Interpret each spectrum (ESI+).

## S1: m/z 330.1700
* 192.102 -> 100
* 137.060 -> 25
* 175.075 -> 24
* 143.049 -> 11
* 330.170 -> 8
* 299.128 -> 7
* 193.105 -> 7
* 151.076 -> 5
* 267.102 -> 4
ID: Putatively Reticuline (C19H23NO4, [M+H]+): COc1ccc(CC2c3cc(O)c(OC)cc3CCN2C)cc1O. (Organoheterocyclic compounds > Isoquinolines and derivatives). Observed at 104 s.
Peak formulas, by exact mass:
  137.060 C8H9O2+ (*Cc1ccc(OC)c(O)c1)
  143.049 C10H7O+ (loss of C9H17NO3)
  151.076 C9H11O2+ (loss of C10H13NO2)
  175.075 C11H11O2+ (loss of C8H13NO2)
  192.102 C11H14NO2+ (*C1c2cc(O)c(OC)cc2CCN1C)
  267.102 C17H15O3+ (loss of C2H9NO)
  299.128 C18H19O4+ (loss of CH5N)
  330.170 C19H24NO4+ precursor

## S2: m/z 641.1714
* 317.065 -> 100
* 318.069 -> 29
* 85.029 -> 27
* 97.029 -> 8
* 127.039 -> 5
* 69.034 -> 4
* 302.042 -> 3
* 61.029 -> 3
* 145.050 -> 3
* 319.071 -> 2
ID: [M+H]+ of RH-Mpap (C28H32O17); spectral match. c1(O)cc(OC)cc2oc(-c3ccc(O)c(O)c3)c(OC3OC(CO)C(O)C(O)C3OC3OC(CO)C(O)C(O)C3O)c(=O)c12 No standard was run, so an isomer is possible. Observed at 116 s.
Peak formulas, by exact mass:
  61.029 C2H5O2+
  69.034 C4H5O+
  85.029 C4H5O2+
  97.029 C5H5O2+
  127.039 C6H7O3+
  145.050 C6H9O4+
  317.065 C16H13O7+

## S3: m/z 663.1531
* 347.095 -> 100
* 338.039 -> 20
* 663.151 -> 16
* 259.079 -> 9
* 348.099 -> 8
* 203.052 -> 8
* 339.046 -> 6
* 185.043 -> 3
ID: C28H32O17, [M+Na]+: RH-Mpap or an isomer (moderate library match). COc1cc(O)c2c(=O)c(OC3OC(CO)C(O)C(O)C3OC3OC(CO)C(O)C(O)C3O)c(-c3ccc(O)c(O)c3)oc2c1. Observed at 116 s.
Peak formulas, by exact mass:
  185.043 C6H10NaO5+
  338.039 C16H11NaO7+•
  347.095 C12H20NaO10+
  663.151 C28H32NaO17+ precursor

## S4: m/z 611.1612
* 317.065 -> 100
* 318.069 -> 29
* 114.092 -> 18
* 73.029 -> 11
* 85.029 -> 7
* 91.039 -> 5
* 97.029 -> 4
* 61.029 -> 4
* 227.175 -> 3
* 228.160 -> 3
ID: Level 2: C27H30O16 | [M+H]+ | COc1cc(O)c2c(=O)c(OC3OC(CO)C(O)C(O)C3OC3OCC(O)C(O)C3O)c(-c3ccc(O)c(O)c3)oc2c1 No standard was run, so an isomer is possible. Observed at 118 s.
Peak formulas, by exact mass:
  61.029 C2H5O2+
  73.029 C3H5O2+
  85.029 C4H5O2+
  91.039 C3H7O3+
  97.029 C5H5O2+
  317.065 C16H13O7+

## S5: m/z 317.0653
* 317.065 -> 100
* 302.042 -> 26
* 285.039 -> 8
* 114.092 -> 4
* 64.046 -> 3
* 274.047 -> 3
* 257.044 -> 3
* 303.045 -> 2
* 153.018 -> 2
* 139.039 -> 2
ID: Level 2: Tamarixetin | C16H12O7 | [M+H]+ | COc1ccc(-c2oc3cc(O)cc(O)c3c(=O)c2O)cc1O. Observed at 134 s.
Peak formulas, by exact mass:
  139.039 C7H7O3+ (loss of C9H6O4)
  153.018 C7H5O4+ (loss of C9H8O3)
  257.044 C14H9O5+ (loss of C2H4O2)
  274.047 C14H10O6+•
  285.039 C15H9O6+ (loss of CH4O)
  302.042 C15H10O7+•
  317.065 C16H13O7+ precursor

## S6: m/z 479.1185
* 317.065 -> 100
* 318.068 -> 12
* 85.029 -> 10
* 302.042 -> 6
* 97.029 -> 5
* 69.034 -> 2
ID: Neutral formula C22H22O12 ([M+H]+); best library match Isorhamnetin-3-O-glucoside, SMILES COc1cc(-c2oc3cc(O)cc(O)c3c(=O)c2OC2OC(CO)C(O)C(O)C2O)ccc1O. Alternative with the same formula: Azaleatin 3-O-glucoside (COc1cc(O)cc2oc(-c3ccc(O)c(O)c3)c(OC3OC(CO)C(O)C(O)C3O)c(=O)c12). Observed at 134 s.
Peak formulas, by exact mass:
  69.034 C4H5O+
  85.029 C4H5O2+
  97.029 C5H5O2+
  317.065 C16H13O7+ (loss of C6H10O5)

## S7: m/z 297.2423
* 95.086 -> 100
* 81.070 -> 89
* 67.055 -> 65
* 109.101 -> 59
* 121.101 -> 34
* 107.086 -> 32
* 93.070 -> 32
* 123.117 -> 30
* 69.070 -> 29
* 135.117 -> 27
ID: C18H34O4, seen as [M+H-H2O]+: FA 18:1;O2. Only the carbons, unsaturation and extra oxygens of the chain are known. Class: fatty acid. Observed at 208 s.
Peak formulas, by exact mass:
  67.055 C5H7+
  69.070 C5H9+
  81.070 C6H9+
  93.070 C7H9+
  95.086 C7H11+
  107.086 C8H11+ (loss of C10H22O3)
  109.101 C8H13+ (loss of C10H20O3)
  123.117 C9H15+ (loss of C9H18O3)
  135.117 C10H15+ (loss of C8H18O3)

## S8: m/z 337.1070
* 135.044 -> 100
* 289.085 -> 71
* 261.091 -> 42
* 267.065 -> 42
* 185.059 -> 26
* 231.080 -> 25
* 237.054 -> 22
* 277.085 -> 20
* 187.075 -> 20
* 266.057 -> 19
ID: C20H18O6, seen as [M+H-H2O]+. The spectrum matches Sesamin, c1cc2c(cc1C1OCC3C(c4ccc5c(c4)OCO5)OCC13)OCO2 (MSI level 2). Compound class: Lignans, neolignans and related compounds > Furanoid lignans. Observed at 286 s.
Peak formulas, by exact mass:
  135.044 C8H7O2+
  185.059 C12H9O2+ (loss of C8H8O3)
  187.075 C12H11O2+ (loss of C8H6O3)
  231.080 C17H11O+ (loss of C3H6O4)
  261.091 C18H13O2+ (loss of C2H4O3)
  266.057 C16H10O4+•

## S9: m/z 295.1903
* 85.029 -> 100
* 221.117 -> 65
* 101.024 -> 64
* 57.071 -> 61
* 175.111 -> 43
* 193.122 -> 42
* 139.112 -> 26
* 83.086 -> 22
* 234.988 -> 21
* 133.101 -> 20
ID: Formula C17H26O4, ion [M+H]+. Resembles 6-Gingerol (C(C)CCCC(O)CC(=O)CCc1ccc(O)c(OC)c1) but not peak for peak; possibly an isomer. Could also be COc1ccc(CC(=O)OCCCCCCCCO)cc1. (Phenols). Observed at 286 s.
Peak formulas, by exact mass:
  85.029 C4H5O2+
  101.024 C4H5O3+ (loss of C13H22O)
  139.112 C9H15O+ (loss of C8H12O3)
  175.111 C12H15O+ (loss of C5H12O3)
  193.122 C12H17O2+ (loss of C5H10O2)
  221.117 C13H17O3+ (loss of C4H10O)

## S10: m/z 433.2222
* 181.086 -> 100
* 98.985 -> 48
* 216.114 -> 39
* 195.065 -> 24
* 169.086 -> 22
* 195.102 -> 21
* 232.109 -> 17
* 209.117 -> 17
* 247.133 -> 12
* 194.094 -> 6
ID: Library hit: 3,4-dimethyl-2,5-bis(3,4,5-trimethoxyphenyl)oxolane; C24H32O7; [M+H]+; COc1cc(C2OC(c3cc(OC)c(OC)c(OC)c3)C(C)C2C)cc(OC)c1OC. Observed at 318 s.
Peak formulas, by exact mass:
  169.086 C9H13O3+ (*c1cc(OC)c(OC)c(OC)c1)
  181.086 C10H13O3+
  195.065 C10H11O4+
  195.102 C11H15O3+
  209.117 C12H17O3+
  216.114 C14H16O2+•
  232.109 C14H16O3+•
  247.133 C15H19O3+ (loss of C9H14O4)

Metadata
Species: Euphorbiaceae
Acquired on: Q-Exactive Plus
Preparation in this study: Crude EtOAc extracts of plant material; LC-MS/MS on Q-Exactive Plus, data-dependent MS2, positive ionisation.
Sample: material: plant crude extract; method: Q-Exactive Plus, ddMS2, positive mode; setting: New Caledonia; extract: ethyl acetate
Dataset: New Caledonian Euphorbiaceae part2
Accession: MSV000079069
